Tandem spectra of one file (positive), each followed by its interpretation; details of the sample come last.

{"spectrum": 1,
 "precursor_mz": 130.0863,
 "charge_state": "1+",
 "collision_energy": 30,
 "peak_list": {"86.0969": [100, "C5H12N+"], "84.0813": [16, "C5H10N+"], "69.0706": [7, "C5H9+"], "130.0862": [6, "C6H12NO2+ precursor"]}}
Result: The ion is C6H12NO2+. Confidence 1.00. Retention 360 s.

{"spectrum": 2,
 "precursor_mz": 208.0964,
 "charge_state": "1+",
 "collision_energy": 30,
 "peak_list": {"162.0912": [100, "C10H12NO+"], "208.0966": [88, "C11H14NO3+ precursor"], "94.0656": [19, "C6H8N+"], "136.0756": [17, "C8H10NO+"], "145.0647": [13, "C10H9O+"], "163.0946": 11, "192.0653": [11, "C10H10NO3+"], "146.0599": [10, "C9H8NO+"], "179.0925": 7, "70.0659": [6, "C4H8N+"], "174.0548": [6, "C10H8NO2+"], "150.0548": [6, "C8H8NO2+"], "146.0455": 6, "145.1052": 5}}
Result: C11H14NO3+; most likely C11H13NO3 as [M+H]+. No structure assigned. Confidence 0.92. Retention 362 s.

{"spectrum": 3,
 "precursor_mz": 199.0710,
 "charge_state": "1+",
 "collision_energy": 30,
 "peak_list": {"126.0550": [100, "C6H8NO2+"], "120.0389": 68, "60.0452": [54, "C2H6NO+"], "171.0762": [52, "C7H11N2O3+"], "199.0710": [47, "C8H11N2O4+ precursor"], "84.0449": [33, "C4H6NO+"], "154.1588": 22, "181.0605": [16, "C8H9N2O3+"], "154.0497": [14, "C7H8NO3+"], "105.0008": 13, "153.0657": [8, "C7H9N2O2+"], "86.0969": 8, "127.0583": 7, "169.0605": [7, "C7H9N2O3+"], "98.0604": [6, "C5H8NO+"], "122.0347": 6, "125.0710": [5, "C6H9N2O+"], "172.0796": 4}}
Result: The ion is C8H11N2O4+. Confidence 1.00. Retention 366 s.

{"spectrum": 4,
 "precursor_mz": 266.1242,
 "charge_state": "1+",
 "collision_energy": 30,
 "peak_list": {"249.0978": [100, "C11H13N4O3+"], "221.1030": [74, "C10H13N4O2+"], "110.0715": [27, "C5H8N3+"], "220.1190": [19, "C10H14N5O+"], "248.1138": [19, "C11H14N5O2+"], "176.0817": [17, "C9H10N3O+"], "266.1242": [13, "C11H16N5O3+ precursor"], "250.1017": 12, "204.0766": [8, "C10H10N3O2+"], "166.0609": [7, "C7H8N3O2+"], "222.1068": 7}}
Result: C11H16N5O3+; most likely C11H15N5O3 as [M+H]+. No structure assigned. Likely class: Carboxylic acids and derivatives. Confidence 0.93. Retention 368 s.
Chance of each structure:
  19% NC(=O)CCC1NC(=O)C(Cc2cnc[nH]2)NC1=O as [M+H]+ (in silico)
  4% glutaminylhistidine, NC(=O)CCC(N)C(=O)NC(Cc1cnc[nH]1)C(=O)O as [M+H-H2O]+
  77% not listed

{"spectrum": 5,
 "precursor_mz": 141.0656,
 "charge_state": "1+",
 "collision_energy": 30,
 "peak_list": {"123.0553": [100, "C6H7N2O+"], "141.0657": [29, "C6H9N2O2+ precursor"], "81.0453": [13, "C4H5N2+"], "124.0586": 7, "95.0608": [6, "C5H7N2+"]}}
Result: C6H9N2O2+; most likely C6H8N2O2 as [M+H]+. No structure assigned. Confidence 0.99. Retention 370 s.
Chance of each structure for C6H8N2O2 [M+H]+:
  26% imidazole propionate, O=C(O)CCc1c[nH]cn1
  5% 2-(1,2-dihydropyrazin-2-yl)acetic acid, O=C(O)CC1C=NC=CN1
  69% not listed

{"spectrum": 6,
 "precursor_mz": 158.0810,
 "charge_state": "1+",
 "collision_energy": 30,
 "peak_list": {"116.0708": [100, "C5H10NO2+"], "98.0604": [71, "C5H8NO+"], "158.0811": [49, "C7H12NO3+ precursor"], "141.0003": 26, "72.0815": [25, "C4H10N+"], "112.0759": [21, "C6H10NO+"], "70.0659": [19, "C4H8N+"], "95.0495": [15, "C6H7O+"], "113.1075": 15, "53.0395": [14, "C4H5+"], "105.0450": 10, "111.0555": 10, "130.0650": 9, "84.0813": [8, "C5H10N+"], "111.0919": 7, "112.1123": 7, "89.1078": 7, "118.0652": 6}}
Result: The ion is C7H12NO3+. Confidence 0.98. Retention 370 s.

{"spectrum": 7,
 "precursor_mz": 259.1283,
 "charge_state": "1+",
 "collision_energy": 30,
 "peak_list": {"213.1231": [100, "C10H17N2O3+"], "84.0813": [98, "C5H10N+"], "259.1287": [75, "C11H19N2O5+ precursor"], "70.0658": [54, "C4H8N+"], "132.0114": 46, "86.0969": [45, "C5H12N+"], "121.0649": [42, "C8H9O+"], "115.0868": [41, "C5H11N2O+"], "146.0269": 38, "147.1126": [34, "C6H15N2O2+"], "97.0764": [29, "C5H9N2+"], "136.0756": [19, "C8H10NO+"], "232.0714": 19, "211.0752": 19, "195.1126": [18, "C10H15N2O2+"], "223.1074": [13, "C11H15N2O3+"], "130.0862": [13, "C6H12NO2+"], "144.0807": [12, "C10H10N+"]}}
Result: C11H19N2O5+; most likely C11H18N2O5 as [M+H]+. No structure assigned. Likely class: Carboxylic acids and derivatives. Confidence 0.81. Retention 371 s.

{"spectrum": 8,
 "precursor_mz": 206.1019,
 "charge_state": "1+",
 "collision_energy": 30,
 "peak_list": {"188.0916": [100, "C8H14NO4+"], "142.1136": 81, "90.0554": [78, "C3H8NO2+"], "84.0813": [71, "C5H10N+"], "72.0815": [61, "C4H10N+"], "146.0269": 57, "206.1023": [47, "C8H16NO5+ precursor"], "60.0816": [45, "C3H10N+"], "146.0810": [41, "C6H12NO3+"], "143.1167": 38, "159.1128": 32, "179.0925": [31, "C7H15O5+"], "204.1342": 30, "126.0550": [27, "C6H8NO2+"], "138.0548": [27, "C7H8NO2+"], "170.0811": [27, "C8H12NO3+"], "141.1021": 26, "60.0453": [25, "C2H6NO+"]}}
Result: The ion is C8H16NO5+. Confidence 0.97. Retention 374 s.

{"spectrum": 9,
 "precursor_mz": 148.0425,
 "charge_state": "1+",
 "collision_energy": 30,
 "peak_list": {"102.0375": [100, "C4H8NS+"], "74.0243": [95, "C2H4NO2+"], "148.0425": [44, "C5H10NO2S+ precursor"], "146.1174": 41, "72.0815": [29, "C4H10N+"], "129.0754": 28, "100.0219": [23, "C4H6NS+"], "102.0286": 19, "87.0445": [17, "C4H7O2+"], "130.0862": 15, "101.0171": 12, "146.0269": 12, "60.0816": [11, "C3H10N+"], "84.0813": [8, "C5H10N+"], "102.0916": 8, "105.0007": [7, "C3H5O2S+"], "102.0827": 5, "75.0276": 5}}
Result: C5H10NO2S+; most likely C5H9NO2S as [M+H]+. No structure assigned. Confidence 0.94. Retention 376 s.

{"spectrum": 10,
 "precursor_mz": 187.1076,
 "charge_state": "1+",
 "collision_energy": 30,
 "peak_list": {"187.1074": [100, "C8H15N2O3+ precursor"], "116.0707": [78, "C5H10NO2+"], "84.0813": [73, "C5H10N+"], "141.1021": [67, "C7H13N2O+"], "70.0658": [45, "C4H8N+"], "142.0861": [43, "C7H12NO2+"], "170.0961": 28, "158.0963": 14, "130.0862": [13, "C6H12NO2+"], "128.0706": [9, "C6H10NO2+"], "146.0810": [9, "C6H12NO3+"], "101.0171": 7, "140.1432": 7, "147.0220": 6, "142.1052": 6, "72.0815": [6, "C4H10N+"], "159.1126": [6, "C7H15N2O2+"], "146.0598": 5}}
Result: The ion is C8H15N2O3+. Likely class: Carboxylic acids and derivatives. Confidence 1.00. Retention 378 s.

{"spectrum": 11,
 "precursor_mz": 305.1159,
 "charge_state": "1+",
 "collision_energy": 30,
 "peak_list": {"146.0269": [100, "C5H8NO2S+"], "180.1017": [44, "C10H14NO2+"], "151.1253": 12, "124.0757": [11, "C7H10NO+"], "86.0969": [9, "C5H12N+"], "181.1050": 8, "183.1127": [8, "C9H15N2O2+"], "100.0219": [8, "C4H6NS+"], "201.1231": [6, "C9H17N2O3+"], "147.0304": 5, "84.0813": [5, "C5H10N+"], "200.0372": [5, "C8H10NO3S+"]}}
Result: C12H21N2O5S+; most likely C12H20N2O5S as [M+H]+. No structure assigned. Likely class: Carboxylic acids and derivatives. Confidence 0.93. Retention 379 s.

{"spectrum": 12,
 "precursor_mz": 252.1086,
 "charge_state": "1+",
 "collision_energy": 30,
 "peak_list": {"235.0821": [100, "C10H11N4O3+"], "252.1085": [49, "C10H14N5O3+ precursor"], "207.0873": [17, "C9H11N4O2+"], "110.0714": [15, "C5H8N3+"], "217.0716": [12, "C10H9N4O2+"], "236.0860": 10, "190.0608": [10, "C9H8N3O2+"], "193.0717": [6, "C8H9N4O2+"], "218.0556": 5, "224.1138": [5, "C9H14N5O2+"], "189.0767": [5, "C9H9N4O+"]}}
Result: C10H14N5O3+; most likely C10H13N5O3 as [M+H]+. No structure assigned. Likely class: Carboxylic acids and derivatives. Confidence 0.84. Retention 380 s.
Chance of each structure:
  20% NC(=O)CC1NC(=O)C(Cc2cnc[nH]2)NC1=O as [M+H]+ (in silico)
  4% Asparaginyl-Histidine, NC(=O)CC(N)C(=O)NC(Cc1c[nH]cn1)C(=O)O as [M+H-H2O]+
  76% not listed

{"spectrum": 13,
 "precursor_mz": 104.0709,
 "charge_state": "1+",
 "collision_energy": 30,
 "peak_list": {"58.0660": [100, "C3H8N+"], "61.0115": 39, "104.0708": [33, "C4H10NO2+ precursor"], "102.1280": 27, "102.0375": 25, "56.0503": [21, "C3H6N+"], "74.0065": 17, "58.9958": 12, "60.0452": [8, "C2H6NO+"], "74.0243": [7, "C2H4NO2+"], "77.0062": 5, "86.0605": [5, "C4H8NO+"], "102.0552": 5, "62.9907": 5, "59.0694": 4, "74.0607": [4, "C3H8NO+"]}}
Result: The ion is C4H10NO2+. Confidence 1.00. Retention 384 s.

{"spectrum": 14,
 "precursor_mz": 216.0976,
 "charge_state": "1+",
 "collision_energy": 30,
 "peak_list": {"199.0711": [100, "C8H11N2O4+"], "126.0550": [26, "C6H8NO2+"], "171.0762": [24, "C7H11N2O3+"], "200.0746": 10, "60.0452": [9, "C2H6NO+"], "144.0807": 8, "141.0003": 7, "154.0497": [6, "C7H8NO3+"], "84.0448": [4, "C4H6NO+"], "169.0606": [4, "C7H9N2O3+"]}}
Result: The ion is C8H14N3O4+. Likely class: Carboxylic acids and derivatives. Confidence 1.00. Retention 385 s.

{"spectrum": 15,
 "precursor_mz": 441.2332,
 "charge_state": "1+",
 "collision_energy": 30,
 "peak_list": {"213.1231": [100, "C10H17N2O3+"], "70.0658": [36, "C4H8N+"], "116.0708": [17, "C5H10NO2+"], "214.1267": 11, "201.1232": [9, "C9H17N2O3+"], "156.0766": [9, "C6H10N3O2+"], "86.0969": [7, "C5H12N+"], "146.0269": 7, "72.0815": [5, "C4H10N+"]}}
Result: C20H33N4O7+; most likely C20H32N4O7 as [M+H]+. No structure assigned. Confidence 0.95. Retention 386 s.

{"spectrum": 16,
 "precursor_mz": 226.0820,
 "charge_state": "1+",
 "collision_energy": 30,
 "peak_list": {"209.0553": [100, "C9H9N2O4+"], "84.0443": [24, "C4H6NO+"], "116.0707": [23, "C5H10NO2+"], "167.0450": [22, "C7H7N2O3+"], "139.0500": [16, "C6H7N2O2+"], "210.0870": 14, "181.0603": [13, "C8H9N2O3+"], "210.0589": 12, "84.0807": [11, "C5H10N+"], "70.0653": [11, "C4H8N+"], "105.0695": [10, "C8H9+"], "209.0918": 9, "97.0758": [8, "C5H9N2+"], "163.0499": [7, "C8H7N2O2+"], "181.0969": 7, "99.0914": 5, "87.0552": [5, "C3H7N2O+"], "123.0805": [5, "C8H11O+"]}}
Result: The ion is C9H12N3O4+. Confidence 0.99. Retention 386 s.

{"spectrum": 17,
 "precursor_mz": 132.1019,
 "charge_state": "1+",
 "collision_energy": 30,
 "peak_list": {"86.0970": [100, "C5H12N+"], "87.1003": 6, "84.0814": [5, "C5H10N+"], "69.0706": [5, "C5H9+"]}}
Result: C6H14NO2+; most likely C6H13NO2 as [M+H]+. No structure assigned. Likely class: Carboxylic acids and derivatives. Confidence 0.99. Retention 387 s.
Chance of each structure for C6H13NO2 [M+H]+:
  30% Leucine, CC(C)CC(N)C(=O)O
  9% Isoleucine, CCC(C)C(N)C(=O)O
  61% not listed

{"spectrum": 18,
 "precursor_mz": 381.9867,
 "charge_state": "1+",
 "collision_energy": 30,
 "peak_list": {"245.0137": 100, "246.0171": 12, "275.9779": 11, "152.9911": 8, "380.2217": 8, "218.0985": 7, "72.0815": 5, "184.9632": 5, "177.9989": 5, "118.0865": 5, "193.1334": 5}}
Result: No annotation. Retention 389 s.

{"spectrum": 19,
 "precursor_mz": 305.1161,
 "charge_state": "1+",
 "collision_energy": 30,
 "peak_list": {"146.0269": [100, "C5H8NO2S+"], "180.1016": [15, "C10H14NO2+"], "100.0219": [8, "C4H6NS+"], "147.0303": 5, "86.0969": [5, "C5H12N+"], "259.1106": [4, "C11H19N2O3S+"]}}
Result: C12H21N2O5S+; most likely C12H20N2O5S as [M+H]+. No structure assigned. Likely class: Carboxylic acids and derivatives. Confidence 0.94. Retention 390 s.

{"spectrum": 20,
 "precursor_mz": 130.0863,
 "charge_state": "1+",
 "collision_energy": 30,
 "peak_list": {"84.0813": [100, "C5H10N+"], "130.0862": [64, "C6H12NO2+ precursor"], "86.0969": [32, "C5H12N+"], "74.0243": [7, "C2H4NO2+"], "85.0846": 7}}
Result: The ion is C6H12NO2+. Likely class: Carboxylic acids and derivatives. Confidence 1.00. Retention 396 s.

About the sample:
Organism or sample type: Mus musculus gut microbiota
Instrument: Thermo Q Exactive Orbitrap
Study design: Fecal microbiota from mice were cultured anaerobically with 13C-labelled inulin or 13C-cellulose to trace fiber-derived metabolites. The design pairs each mouse sample across the two fibers, and the culture medium was analysed by stable isotope-resolved metabolomics.
Material: culture medium of fecal microbiota
Time: 24 h
Treatment: 13C-inulin
Dose: 4 g/L
Method: HILIC positive mode
Title: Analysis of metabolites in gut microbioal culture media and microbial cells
